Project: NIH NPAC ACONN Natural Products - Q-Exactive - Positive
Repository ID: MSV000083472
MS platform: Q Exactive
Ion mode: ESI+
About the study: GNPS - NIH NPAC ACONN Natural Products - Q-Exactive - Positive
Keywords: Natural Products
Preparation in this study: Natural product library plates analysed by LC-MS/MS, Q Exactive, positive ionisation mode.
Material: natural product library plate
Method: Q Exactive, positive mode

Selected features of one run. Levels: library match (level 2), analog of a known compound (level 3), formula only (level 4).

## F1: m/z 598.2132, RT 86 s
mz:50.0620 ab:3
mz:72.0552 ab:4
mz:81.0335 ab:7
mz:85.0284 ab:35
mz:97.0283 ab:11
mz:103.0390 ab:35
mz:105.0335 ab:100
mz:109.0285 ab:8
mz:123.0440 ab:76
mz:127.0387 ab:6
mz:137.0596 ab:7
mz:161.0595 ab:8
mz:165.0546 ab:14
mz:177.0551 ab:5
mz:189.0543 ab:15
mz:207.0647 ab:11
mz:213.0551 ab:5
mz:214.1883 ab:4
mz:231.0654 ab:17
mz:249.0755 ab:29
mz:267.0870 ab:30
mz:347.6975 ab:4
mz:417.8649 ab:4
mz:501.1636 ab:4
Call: C27H32O14, [M+NH4]+, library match (level 2). SMILES O=C(OCC1OC(Oc2ccc(O)cc2COC(=O)C2(O)C(O)CCC(O)C2O)C(O)C(O)C1O)c1ccccc1 A positional isomer or stereoisomer could give the same spectrum.
Peak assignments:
  81.0335 C5H5O+
  85.0284 C4H5O2+
  97.0283 C5H5O2+
  103.0390 C4H7O3+
  105.0335 C7H5O+
  109.0285 C6H5O2+
  123.0440 C7H7O2+
  127.0387 C6H7O3+
  137.0596 C8H9O2+
  161.0595 C10H9O2+
  165.0546 C9H9O3+
  177.0551 C10H9O3+
  189.0543 C11H9O3+
  207.0647 C11H11O4+
  213.0551 C13H9O3+
  231.0654 C13H11O4+
  249.0755 C13H13O5+
  267.0870 C13H15O6+

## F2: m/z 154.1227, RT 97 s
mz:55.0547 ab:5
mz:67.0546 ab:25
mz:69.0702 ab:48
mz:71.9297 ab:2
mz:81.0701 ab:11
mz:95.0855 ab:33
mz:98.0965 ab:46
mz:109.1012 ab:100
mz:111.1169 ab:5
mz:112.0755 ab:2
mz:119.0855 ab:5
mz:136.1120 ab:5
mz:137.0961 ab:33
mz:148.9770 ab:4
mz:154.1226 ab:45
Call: C9H16NO+; most likely C9H15NO as [M+H]+. No structure assigned. (p = 0.83).
Peak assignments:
  55.0547 C4H7+
  67.0546 C5H7+
  69.0702 C5H9+
  81.0701 C6H9+
  95.0855 C7H11+
  98.0965 C6H12N+
  109.1012 C8H13+
  111.1169 C8H15+
  119.0855 C9H11+
  136.1120 C9H14N+
  137.0961 C9H13O+
  154.1226 C9H16NO+ (precursor)

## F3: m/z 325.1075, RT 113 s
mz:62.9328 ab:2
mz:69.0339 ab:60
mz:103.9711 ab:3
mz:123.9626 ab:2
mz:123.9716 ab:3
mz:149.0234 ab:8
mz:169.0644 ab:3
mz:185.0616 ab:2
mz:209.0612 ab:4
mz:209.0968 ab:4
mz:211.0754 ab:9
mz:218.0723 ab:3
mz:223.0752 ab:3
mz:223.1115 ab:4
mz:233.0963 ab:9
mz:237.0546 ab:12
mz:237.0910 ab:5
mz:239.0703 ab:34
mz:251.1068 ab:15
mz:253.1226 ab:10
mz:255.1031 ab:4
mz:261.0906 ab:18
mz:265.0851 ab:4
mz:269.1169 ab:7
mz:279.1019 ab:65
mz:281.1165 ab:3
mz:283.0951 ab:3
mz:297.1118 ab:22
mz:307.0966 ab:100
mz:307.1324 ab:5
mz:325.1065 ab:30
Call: C19H17O5+; most likely C19H20O7 as [M+H-2H2O]+. No structure assigned. Class: Tetralins. (p = 0.78).
Ranked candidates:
  CC1CC(=O)C2C(O)(C1)CC(O)C13OC21C(=O)c1cccc(O)c1C3O as [M+H-2H2O]+: 30%
  Elmycin B, CC1CC(=O)C2=C(C1)C1OC1C1(O)C2C(=O)c2cccc(O)c2C1O as [M+H-H2O]+: 8%
  Gardenomycin B, CC1CC(=O)C2=C(C1)C1OC3c4c(O)cccc4C(=O)C2C3(O)C1O as [M+H-H2O]+: 4%
  CC1CC(=O)C2=C(CCC3(O)C(=O)c4c(O)cccc4C(=O)C23)C1O as [M+H-H2O]+: 3%
  none of these: 55%
Peak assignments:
  69.0339 C4H5O+
  149.0234 C8H5O3+
  209.0968 C15H13O+
  211.0754 C14H11O2+
  223.1115 C16H15O+
  233.0963 C17H13O+
  237.0546 C15H9O3+
  237.0910 C16H13O2+
  239.0703 C15H11O3+
  251.1068 C17H15O2+
  253.1226 C17H17O2+
  261.0906 C18H13O2+
  269.1169 C17H17O3+
  279.1019 C18H15O3+
  297.1118 C18H17O4+
  307.0966 C19H15O4+
  325.1065 C19H17O5+ (precursor)

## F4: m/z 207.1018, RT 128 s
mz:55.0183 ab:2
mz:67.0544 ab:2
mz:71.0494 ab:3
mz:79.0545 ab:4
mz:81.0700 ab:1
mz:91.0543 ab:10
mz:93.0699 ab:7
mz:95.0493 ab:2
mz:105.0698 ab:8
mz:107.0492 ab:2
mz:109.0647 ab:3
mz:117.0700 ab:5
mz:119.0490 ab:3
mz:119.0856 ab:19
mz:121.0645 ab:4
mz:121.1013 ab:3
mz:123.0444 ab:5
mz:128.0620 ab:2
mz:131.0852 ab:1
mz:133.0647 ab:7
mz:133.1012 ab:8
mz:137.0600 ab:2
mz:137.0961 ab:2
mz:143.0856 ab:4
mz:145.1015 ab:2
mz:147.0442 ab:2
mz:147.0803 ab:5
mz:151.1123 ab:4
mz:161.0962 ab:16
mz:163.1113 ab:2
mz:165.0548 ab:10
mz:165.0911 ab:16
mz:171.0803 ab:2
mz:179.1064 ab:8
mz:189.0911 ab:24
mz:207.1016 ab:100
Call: The ion is C12H15O3+. (p = 1.00).
Peak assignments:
  55.0183 C3H3O+
  67.0544 C5H7+
  71.0494 C4H7O+
  79.0545 C6H7+
  81.0700 C6H9+
  91.0543 C7H7+
  93.0699 C7H9+
  95.0493 C6H7O+
  105.0698 C8H9+
  107.0492 C7H7O+
  109.0647 C7H9O+
  117.0700 C9H9+
  119.0490 C8H7O+
  119.0856 C9H11+
  121.0645 C8H9O+
  121.1013 C9H13+
  123.0444 C7H7O2+
  131.0852 C10H11+
  133.0647 C9H9O+
  133.1012 C10H13+
  137.0600 C8H9O2+
  137.0961 C9H13O+
  143.0856 C11H11+
  145.1015 C11H13+
  147.0442 C9H7O2+
  147.0803 C10H11O+
  151.1123 C10H15O+
  161.0962 C11H13O+
  163.1113 C11H15O+
  165.0548 C9H9O3+
  165.0911 C10H13O2+
  171.0803 C12H11O+
  179.1064 C11H15O2+
  189.0911 C12H13O2+
  207.1016 C12H15O3+ (precursor)

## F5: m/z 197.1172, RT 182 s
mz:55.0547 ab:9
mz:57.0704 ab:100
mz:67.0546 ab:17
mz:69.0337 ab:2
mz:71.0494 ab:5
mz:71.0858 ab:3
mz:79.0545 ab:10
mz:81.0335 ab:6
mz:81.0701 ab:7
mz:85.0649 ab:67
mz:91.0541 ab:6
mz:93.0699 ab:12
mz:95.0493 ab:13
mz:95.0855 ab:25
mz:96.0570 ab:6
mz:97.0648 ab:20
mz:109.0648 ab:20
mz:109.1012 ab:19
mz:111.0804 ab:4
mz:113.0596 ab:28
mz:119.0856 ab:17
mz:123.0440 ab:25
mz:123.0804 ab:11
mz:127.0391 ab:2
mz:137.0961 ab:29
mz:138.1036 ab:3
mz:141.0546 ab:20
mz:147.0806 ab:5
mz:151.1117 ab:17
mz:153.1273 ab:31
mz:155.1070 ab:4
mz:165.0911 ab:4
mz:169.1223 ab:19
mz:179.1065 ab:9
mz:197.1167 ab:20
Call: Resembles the [M+H]+ spectrum of 2-((1S)-1-Hydroxypentyl)-4-methoxy-2,3-dihydropyran-6-one (CCCCC(O)C1CC(OC)=CC(=O)O1, m/z 215.1278); the precursor differs by -H2O. That gives C11H17O3+. Suggests water lost: an anhydro form, or an in-source dehydration ion of the same compound.
Peak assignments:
  55.0547 C4H7+
  57.0704 C4H9+
  67.0546 C5H7+
  71.0494 C4H7O+
  71.0858 C5H11+
  79.0545 C6H7+
  81.0335 C5H5O+
  81.0701 C6H9+
  85.0649 C5H9O+
  91.0541 C7H7+
  93.0699 C7H9+
  95.0493 C6H7O+
  95.0855 C7H11+
  97.0648 C6H9O+
  109.0648 C7H9O+
  109.1012 C8H13+
  111.0804 C7H11O+
  113.0596 C6H9O2+
  119.0856 C9H11+
  123.0440 C7H7O2+
  123.0804 C8H11O+
  137.0961 C9H13O+
  141.0546 C7H9O3+
  147.0806 C10H11O+
  151.1117 C10H15O+
  153.1273 C10H17O+
  155.1070 C9H15O2+
  165.0911 C10H13O2+
  169.1223 C10H17O2+
  179.1065 C11H15O2+
  197.1167 C11H17O3+ (precursor)

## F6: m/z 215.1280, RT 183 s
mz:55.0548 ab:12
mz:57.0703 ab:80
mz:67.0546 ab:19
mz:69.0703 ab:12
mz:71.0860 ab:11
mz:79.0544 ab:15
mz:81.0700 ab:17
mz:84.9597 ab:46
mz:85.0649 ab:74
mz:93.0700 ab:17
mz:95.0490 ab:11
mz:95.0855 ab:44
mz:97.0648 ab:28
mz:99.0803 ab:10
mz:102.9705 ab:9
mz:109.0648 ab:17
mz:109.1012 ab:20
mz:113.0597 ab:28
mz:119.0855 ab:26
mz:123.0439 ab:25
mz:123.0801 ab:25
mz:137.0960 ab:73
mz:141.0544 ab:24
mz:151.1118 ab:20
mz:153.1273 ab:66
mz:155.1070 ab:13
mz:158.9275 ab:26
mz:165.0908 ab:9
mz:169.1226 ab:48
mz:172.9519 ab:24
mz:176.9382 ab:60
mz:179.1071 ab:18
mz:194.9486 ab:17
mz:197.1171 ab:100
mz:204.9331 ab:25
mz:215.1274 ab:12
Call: C11H19O4+; most likely C11H18O4 as [M+H]+. No structure assigned. Class: Pyrans. (p = 0.96).
Ranked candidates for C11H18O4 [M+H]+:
  2-((1S)-1-Hydroxypentyl)-4-methoxy-2,3-dihydropyran-6-one, CCCCC(O)C1CC(OC)=CC(=O)O1: 24%
  COC1=C(C(O)C(C)(C)C)C(=O)OC1C: 4%
  COC1=CC(=O)OC(C(O)CC(C)C)C1 (in silico): 4%
  none of these: 68%
Peak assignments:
  55.0548 C4H7+
  57.0703 C4H9+
  67.0546 C5H7+
  69.0703 C5H9+
  71.0860 C5H11+
  79.0544 C6H7+
  81.0700 C6H9+
  85.0649 C5H9O+
  93.0700 C7H9+
  95.0490 C6H7O+
  95.0855 C7H11+
  97.0648 C6H9O+
  99.0803 C6H11O+
  109.0648 C7H9O+
  109.1012 C8H13+
  113.0597 C6H9O2+
  119.0855 C9H11+
  123.0801 C8H11O+
  137.0960 C9H13O+
  141.0544 C7H9O3+
  151.1118 C10H15O+
  153.1273 C10H17O+
  155.1070 C9H15O2+
  165.0908 C10H13O2+
  169.1226 C10H17O2+
  179.1071 C11H15O2+
  197.1171 C11H17O3+
  215.1274 C11H19O4+ (precursor)

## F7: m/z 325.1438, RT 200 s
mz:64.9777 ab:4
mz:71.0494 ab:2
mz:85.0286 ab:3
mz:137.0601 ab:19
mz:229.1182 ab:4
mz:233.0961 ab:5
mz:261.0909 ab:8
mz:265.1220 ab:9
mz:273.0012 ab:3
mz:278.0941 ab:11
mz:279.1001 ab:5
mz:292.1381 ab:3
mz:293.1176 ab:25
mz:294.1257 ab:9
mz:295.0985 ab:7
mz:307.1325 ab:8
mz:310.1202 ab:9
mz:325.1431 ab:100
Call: The ion is C20H21O4+. (p = 0.99).
Peak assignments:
  71.0494 C4H7O+
  85.0286 C4H5O2+
  137.0601 C8H9O2+
  233.0961 C17H13O+
  261.0909 C18H13O2+
  265.1220 C18H17O2+
  278.0941 C18H14O3+•
  293.1176 C19H17O3+
  294.1257 C19H18O3+•
  307.1325 C20H19O3+
  310.1202 C19H18O4+•
  325.1431 C20H21O4+ (precursor)

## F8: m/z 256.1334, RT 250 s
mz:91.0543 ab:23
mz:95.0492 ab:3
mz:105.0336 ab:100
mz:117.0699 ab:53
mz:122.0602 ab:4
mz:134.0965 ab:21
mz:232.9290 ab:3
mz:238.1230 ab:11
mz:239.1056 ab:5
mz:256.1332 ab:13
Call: [M+H]+, C16H17NO2, O=C(NC(CO)Cc1ccccc1)c1ccccc1, N-Benzoyl-L-phenylalaninol [level 2] Stereochemistry is not determined.
Peak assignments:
  91.0543 C7H7+ benzyl/tropylium
  95.0492 C6H7O+
  105.0336 C7H5O+ benzoyl
  117.0699 C9H9+
  122.0602 C7H8NO+ from *NC(=O)c1ccccc1
  134.0965 C9H12N+
  238.1230 C16H16NO+
  256.1332 C16H18NO2+ (precursor)

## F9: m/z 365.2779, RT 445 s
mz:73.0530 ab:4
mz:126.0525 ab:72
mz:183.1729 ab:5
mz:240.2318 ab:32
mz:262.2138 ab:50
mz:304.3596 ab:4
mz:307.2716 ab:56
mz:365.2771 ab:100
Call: Lauramidopropyl betaine, CCCCCCCCCCCC(=O)NCCC[N+](C)(C)CC(=O)[O-] or a close isomer (C19H38N2O3, [M+Na]+). (p = 0.94).
Ranked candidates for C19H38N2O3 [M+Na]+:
  Lauramidopropyl betaine, CCCCCCCCCCCC(=O)NCCC[N+](C)(C)CC(=O)[O-]: 94%
  none of these: 6%
Peak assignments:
  126.0525 C4H9NNaO2+
  240.2318 C15H30NO+
  262.2138 C15H29NNaO+
  307.2716 C17H36N2NaO+
  365.2771 C19H38N2NaO3+ (precursor)

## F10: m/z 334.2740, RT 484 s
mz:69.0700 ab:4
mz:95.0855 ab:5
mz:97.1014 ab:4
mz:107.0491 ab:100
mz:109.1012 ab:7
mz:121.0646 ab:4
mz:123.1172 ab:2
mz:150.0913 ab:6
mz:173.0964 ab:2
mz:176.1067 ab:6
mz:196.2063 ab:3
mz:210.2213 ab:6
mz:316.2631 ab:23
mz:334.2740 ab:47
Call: [M+H]+ of 4-[(E)-3-Hydroxy-8,10-dimethyl-2-(methylamino)dodec-6-enyl]phenol (C21H35NO2); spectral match. CNC(Cc1ccc(O)cc1)C(O)CCC=CC(C)CC(C)CC The spectrum does not place double bonds or branches.
Peak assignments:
  69.0700 C5H9+
  95.0855 C7H11+
  97.1014 C7H13+
  107.0491 C7H7O+
  109.1012 C8H13+
  121.0646 C8H9O+
  123.1172 C9H15+
  150.0913 C9H12NO+
  173.0964 C12H13O+
  176.1067 C11H14NO+
  196.2063 C13H26N+
  210.2213 C14H28N+
  316.2631 C21H34NO+
  334.2740 C21H36NO2+ (precursor)

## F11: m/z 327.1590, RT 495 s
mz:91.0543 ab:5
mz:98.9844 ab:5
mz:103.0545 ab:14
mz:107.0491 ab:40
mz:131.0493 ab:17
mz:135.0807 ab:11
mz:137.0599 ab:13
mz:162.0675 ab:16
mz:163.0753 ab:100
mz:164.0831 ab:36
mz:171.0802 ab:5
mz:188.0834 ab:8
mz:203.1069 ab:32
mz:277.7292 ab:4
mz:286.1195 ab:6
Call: The ion is C20H23O4+. (p = 1.00).
Peak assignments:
  91.0543 C7H7+
  103.0545 C8H7+
  107.0491 C7H7O+
  131.0493 C9H7O+
  135.0807 C9H11O+
  137.0599 C8H9O2+
  162.0675 C10H10O2+•
  163.0753 C10H11O2+
  164.0831 C10H12O2+•
  171.0802 C12H11O+
  203.1069 C13H15O2+

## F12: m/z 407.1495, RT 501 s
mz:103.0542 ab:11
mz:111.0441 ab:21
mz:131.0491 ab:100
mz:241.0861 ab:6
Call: The ion is C24H23O6+. (p = 0.99).
Ranked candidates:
  O=C(C=Cc1ccccc1)OC1COC2C(OC(=O)C=Cc3ccccc3)COC12 as [M+H]+: 11%
  bis[(E)-3-phenylprop-2-enoyl] hexanedioate, O=C(C=Cc1ccccc1)OC(=O)CCCCC(=O)OC(=O)C=Cc1ccccc1 as [M+H]+: 9%
  COC1OCC(OC(=O)C=Cc2ccccc2)C(O)C1OC(=O)C=Cc1ccccc1 as [M+H-H2O]+: 4%
  none of these: 76%
Peak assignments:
  103.0542 C8H7+
  111.0441 C6H7O2+
  131.0491 C9H7O+
  241.0861 C15H13O3+
